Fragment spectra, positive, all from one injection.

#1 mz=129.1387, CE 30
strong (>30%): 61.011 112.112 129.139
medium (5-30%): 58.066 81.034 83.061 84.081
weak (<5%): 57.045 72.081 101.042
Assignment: Composition C7H17N2+; not identified further. Class: Organonitrogen compounds. Possibly formed in the source. tR 696 s.
Fragment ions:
- 129.139 precursor
- 112.112 C7H14N+
- 84.081 C5H10N+
- 72.081 C4H10N+
- 58.066 C3H8N+
- 57.045 C2H5N2+

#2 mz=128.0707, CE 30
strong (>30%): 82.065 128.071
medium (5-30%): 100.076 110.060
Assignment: Composition C6H10NO2+; not identified further. tR 696 s.
Fragment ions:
- 128.071 precursor
- 110.060 C6H8NO+
- 100.076 C5H10NO+
- 82.065 C5H8N+

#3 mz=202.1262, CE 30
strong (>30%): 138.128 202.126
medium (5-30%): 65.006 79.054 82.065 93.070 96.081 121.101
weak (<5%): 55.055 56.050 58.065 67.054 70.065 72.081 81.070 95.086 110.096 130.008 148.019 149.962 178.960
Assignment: C10H19NOS, [M+H]+: 9-methanesulfinylnonanenitrile or an isomer (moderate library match). CS(=O)CCCCCCCCC#N. Compound class: Organosulfur compounds > Sulfoxides. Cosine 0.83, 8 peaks. tR 697 s.
Fragment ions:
- 202.126 precursor
- 138.128 C9H16N+
- 121.101 C9H13+
- 96.081 C6H10N+
- 95.086 C7H11+
- 93.070 C7H9+
- 82.065 C5H8N+
- 81.070 C6H9+
- 79.054 C6H7+

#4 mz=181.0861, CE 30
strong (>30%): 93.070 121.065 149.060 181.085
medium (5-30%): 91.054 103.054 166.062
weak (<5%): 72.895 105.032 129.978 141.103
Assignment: Composition C10H13O3+; not identified further. tR 697 s.
Fragment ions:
- 181.085 precursor
- 149.060 C9H9O2+
- 121.065 C8H9O+
- 103.054 C8H7+
- 93.070 C7H9+
- 91.054 C7H7+
Chance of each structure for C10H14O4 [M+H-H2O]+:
- 1-(4-hydroxy-3,5-dimethoxyphenyl)ethanol, COc1cc(C(C)O)cc(OC)c1O, p=0.18
- 4-(2-hydroxyethyl)-2,6-dimethoxyphenol, COc1cc(CCO)cc(OC)c1O, p=0.04
- something else, p=0.78

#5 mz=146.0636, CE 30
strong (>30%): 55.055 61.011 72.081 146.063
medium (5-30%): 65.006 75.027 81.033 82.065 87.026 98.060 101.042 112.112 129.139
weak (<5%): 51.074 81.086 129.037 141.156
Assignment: Composition C6H12NOS+; not identified further. Class: Sulfoxides. tR 698 s.
Fragment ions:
- 146.063 precursor
- 129.037 C6H9OS+
- 101.042 C5H9S+
- 98.060 C5H8NO+
- 87.026 C4H7S+
- 82.065 C5H8N+
- 81.033 C5H5O+
- 75.027 C3H7S+
- 72.081 C4H10N+
- 65.006 CH5OS+
- 61.011 C2H5S+
- 55.055 C4H7+

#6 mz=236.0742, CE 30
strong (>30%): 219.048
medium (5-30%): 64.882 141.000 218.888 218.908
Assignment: Composition C12H14NO2S+; not identified further. tR 698 s.
Fragment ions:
- 219.048 C12H11O2S+
- 141.000 C6H5O2S+

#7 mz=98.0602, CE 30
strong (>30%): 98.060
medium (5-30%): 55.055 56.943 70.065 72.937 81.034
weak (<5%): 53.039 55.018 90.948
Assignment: Composition C5H8NO+; not identified further. tR 699 s.
Fragment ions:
- 98.060 precursor
- 81.034 C5H5O+
- 70.065 C4H8N+
- 55.055 C4H7+
- 55.018 C3H3O+
- 53.039 C4H5+

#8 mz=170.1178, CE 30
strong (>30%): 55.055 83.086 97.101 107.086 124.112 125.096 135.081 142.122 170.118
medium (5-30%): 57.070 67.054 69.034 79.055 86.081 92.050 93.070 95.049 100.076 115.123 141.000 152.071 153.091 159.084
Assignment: Composition C9H16NO2+; not identified further. tR 699 s.
Fragment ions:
- 170.118 precursor
- 153.091 C9H13O2+
- 142.122 C8H16NO+
- 135.081 C9H11O+
- 125.096 C8H13O+
- 124.112 C8H14N+
- 107.086 C8H11+
- 100.076 C5H10NO+
- 97.101 C7H13+
- 95.049 C6H7O+
- 93.070 C7H9+
- 92.050 C6H6N+
- 83.086 C6H11+
- 79.055 C6H7+
- 69.034 C4H5O+
- 67.054 C5H7+
- 57.070 C4H9+
- 55.055 C4H7+
Chance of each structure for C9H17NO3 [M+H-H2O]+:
- 9-amino-9-oxononanoic acid, NC(=O)CCCCCCCC(=O)O, p=0.10
- something else, p=0.90

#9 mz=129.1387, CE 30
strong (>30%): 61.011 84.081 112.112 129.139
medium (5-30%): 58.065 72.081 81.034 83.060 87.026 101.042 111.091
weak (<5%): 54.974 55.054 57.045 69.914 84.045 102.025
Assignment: Composition C7H17N2+; not identified further. This ion alone may not settle the call. tR 699 s.
Fragment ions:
- 129.139 precursor
- 112.112 C7H14N+
- 84.081 C5H10N+
- 72.081 C4H10N+
- 58.065 C3H8N+
- 57.045 C2H5N2+
- 55.054 C4H7+

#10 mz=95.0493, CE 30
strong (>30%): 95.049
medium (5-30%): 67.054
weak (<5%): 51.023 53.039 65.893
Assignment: Composition C6H7O+; not identified further. Possibly formed in the source. tR 700 s.
Fragment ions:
- 95.049 precursor
- 67.054 C5H7+
- 53.039 C4H5+
- 51.023 C4H3+

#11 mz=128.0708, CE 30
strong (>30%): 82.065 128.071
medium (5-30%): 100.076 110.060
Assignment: Composition C6H10NO2+; not identified further. tR 700 s.
Fragment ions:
- 128.071 precursor
- 110.060 C6H8NO+
- 100.076 C5H10NO+
- 82.065 C5H8N+

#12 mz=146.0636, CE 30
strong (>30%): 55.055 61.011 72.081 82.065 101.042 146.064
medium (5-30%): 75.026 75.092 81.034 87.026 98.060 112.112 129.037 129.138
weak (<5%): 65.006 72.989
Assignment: Composition C6H12NOS+; not identified further. tR 701 s.
Fragment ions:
- 146.064 precursor
- 129.037 C6H9OS+
- 101.042 C5H9S+
- 98.060 C5H8NO+
- 87.026 C4H7S+
- 82.065 C5H8N+
- 81.034 C5H5O+
- 75.026 C3H7S+
- 72.081 C4H10N+
- 65.006 CH5OS+
- 61.011 C2H5S+
- 55.055 C4H7+

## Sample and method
Organism: Arabidopsis thaliana
Acquired on: Thermo Q Exactive HF hybrid Orbitrap
Method: HILIC amide, positive mode
Material: plant tissue
Dataset: Arabidopsis Nit1 knockout metabolomics
Accession: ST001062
